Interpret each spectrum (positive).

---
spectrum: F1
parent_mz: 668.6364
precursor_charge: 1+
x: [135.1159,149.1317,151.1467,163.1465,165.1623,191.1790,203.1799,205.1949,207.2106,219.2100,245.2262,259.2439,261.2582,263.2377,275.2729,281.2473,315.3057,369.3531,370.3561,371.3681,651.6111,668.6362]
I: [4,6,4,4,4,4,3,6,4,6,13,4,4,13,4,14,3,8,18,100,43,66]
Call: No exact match. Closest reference: CE 18:2 ([M+NH4]+ 666.6184), shifted by +2.0157 (+H2). Formula C45H78O2, [M+NH4]+. The formula is firmer than the structure. tR 10.9 min.
Peaks:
135.1159: C10H15+
149.1317: C11H17+
151.1467: C11H19+
165.1623: C12H21+
191.1790: C14H23+
203.1799: C15H23+
205.1949: C15H25+
207.2106: C15H27+
219.2100: C16H27+
245.2262: C18H29+
259.2439: C19H31+
261.2582: C19H33+
275.2729: C20H35+
315.3057: C23H39+
369.3531: C27H45+
371.3681: C27H47+
668.6362: C45H82NO2+ precursor

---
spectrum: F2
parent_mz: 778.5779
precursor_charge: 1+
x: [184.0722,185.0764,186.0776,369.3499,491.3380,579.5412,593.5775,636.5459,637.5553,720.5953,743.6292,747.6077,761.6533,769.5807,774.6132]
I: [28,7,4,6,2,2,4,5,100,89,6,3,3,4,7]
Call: The ion is C45H81NO7P+. Class: Glycerophospholipids. tR 7.0 min.
Peaks:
184.0722: C5H15NO4P+
369.3499: C27H45+
636.5459: C39H75NO3P+
637.5553: C43H73O3+

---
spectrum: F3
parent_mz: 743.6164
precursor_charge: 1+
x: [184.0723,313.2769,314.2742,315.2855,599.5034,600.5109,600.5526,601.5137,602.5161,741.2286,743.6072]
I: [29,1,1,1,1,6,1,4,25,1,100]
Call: C42H84N2O6P+; most likely C42H83N2O6P as [M+H]+. No structure assigned. Class: Sphingolipids. tR 6.4 min.
Peaks:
184.0723: C5H15NO4P+
600.5109: C35H71NO4P+
743.6072: C42H84N2O6P+ precursor

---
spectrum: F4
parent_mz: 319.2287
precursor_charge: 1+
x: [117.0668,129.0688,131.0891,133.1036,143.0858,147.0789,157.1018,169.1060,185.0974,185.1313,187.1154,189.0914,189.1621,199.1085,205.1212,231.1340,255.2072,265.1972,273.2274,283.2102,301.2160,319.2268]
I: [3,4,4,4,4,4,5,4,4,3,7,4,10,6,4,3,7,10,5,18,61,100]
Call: The ion is C20H31O3+. tR 8.6 min.
Peaks:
129.0688: C10H9+
143.0858: C11H11+
147.0789: C10H11O+
157.1018: C12H13+
185.1313: C14H17+
189.0914: C12H13O2+
189.1621: C14H21+
205.1212: C13H17O2+
265.1972: C20H25+ loss of 3 H2O
301.2160: C20H29O2+ loss of H2O
319.2268: C20H31O3+ precursor

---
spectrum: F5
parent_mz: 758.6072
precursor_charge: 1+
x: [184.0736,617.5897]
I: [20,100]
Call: The ion is C43H85NO7P+. Class: Glycerophospholipids. tR 8.0 min.
Peaks:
184.0736: C5H15NO4P+
617.5897: C41H77O3+

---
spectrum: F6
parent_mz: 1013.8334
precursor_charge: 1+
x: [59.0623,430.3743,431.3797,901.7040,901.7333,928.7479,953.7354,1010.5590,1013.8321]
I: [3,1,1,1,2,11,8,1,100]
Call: The ion is C65H109N2O6+. This ion alone may not settle the call. tR 10.2 min.
Peaks:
901.7040: C57H93N2O6+
928.7479: C64H98NO3+ loss of CH11NO3
1013.8321: C65H109N2O6+ precursor

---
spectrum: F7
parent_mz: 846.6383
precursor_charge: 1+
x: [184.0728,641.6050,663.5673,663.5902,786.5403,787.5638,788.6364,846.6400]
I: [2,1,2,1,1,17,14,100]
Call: Lipid PC O-40:4 (C48H90NO7P, [M+Na]+); chains and positions are not fixed. tR 7.8 min.
Peaks:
787.5638: C45H81NaO7P+ loss of C3H9N
846.6400: C48H90NNaO7P+ precursor

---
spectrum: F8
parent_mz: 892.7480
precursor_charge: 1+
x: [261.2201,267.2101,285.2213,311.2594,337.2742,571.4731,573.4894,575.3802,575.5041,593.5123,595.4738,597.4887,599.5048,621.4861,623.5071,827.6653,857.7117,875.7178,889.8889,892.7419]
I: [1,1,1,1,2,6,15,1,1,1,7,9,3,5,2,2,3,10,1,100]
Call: Ion formula probably C57H98NO6+. tR 9.8 min.
Peaks:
267.2101: C20H27+
285.2213: C20H29O+
311.2594: C19H35O3+
337.2742: C21H37O3+
571.4731: C37H63O4+
573.4894: C37H65O4+
575.5041: C37H67O4+
595.4738: C39H63O4+
597.4887: C39H65O4+
599.5048: C39H67O4+
621.4861: C41H65O4+
623.5071: C41H67O4+
875.7178: C57H95O6+ loss of NH3
892.7419: C57H98NO6+ precursor

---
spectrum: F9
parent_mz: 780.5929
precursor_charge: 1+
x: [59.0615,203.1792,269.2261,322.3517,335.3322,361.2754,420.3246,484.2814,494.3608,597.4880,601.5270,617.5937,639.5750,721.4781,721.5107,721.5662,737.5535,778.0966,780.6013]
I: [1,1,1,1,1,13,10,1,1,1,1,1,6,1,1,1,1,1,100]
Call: Tentative: PE O-40:5 (C45H82NO7P, [M+H]+). Belongs to ether phosphatidylethanolamine. tR 7.9 min.
Peaks:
203.1792: C15H23+
269.2261: C20H29+
335.3322: C23H43O+
361.2754: C23H37O3+
484.2814: C25H43NO6P+
494.3608: C25H53NO6P+
639.5750: C43H75O3+

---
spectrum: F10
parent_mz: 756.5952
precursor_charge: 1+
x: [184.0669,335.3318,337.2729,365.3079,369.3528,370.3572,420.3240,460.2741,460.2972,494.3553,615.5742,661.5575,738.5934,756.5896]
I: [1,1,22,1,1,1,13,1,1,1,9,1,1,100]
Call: C43H83NO7P+; most likely C43H82NO7P as [M+H]+. No structure assigned. Class: Glycerophospholipids. tR 7.9 min.
Peaks:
335.3318: C23H43O+
337.2729: C21H37O3+
420.3240: C22H47NO4P+
615.5742: C41H75O3+
756.5896: C43H83NO7P+ precursor

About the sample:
Organism: Mus musculus
Sample: time: 24 weeks of age; material: plasma; strain: C57BL/6; treatment: high-fat diet
Dataset: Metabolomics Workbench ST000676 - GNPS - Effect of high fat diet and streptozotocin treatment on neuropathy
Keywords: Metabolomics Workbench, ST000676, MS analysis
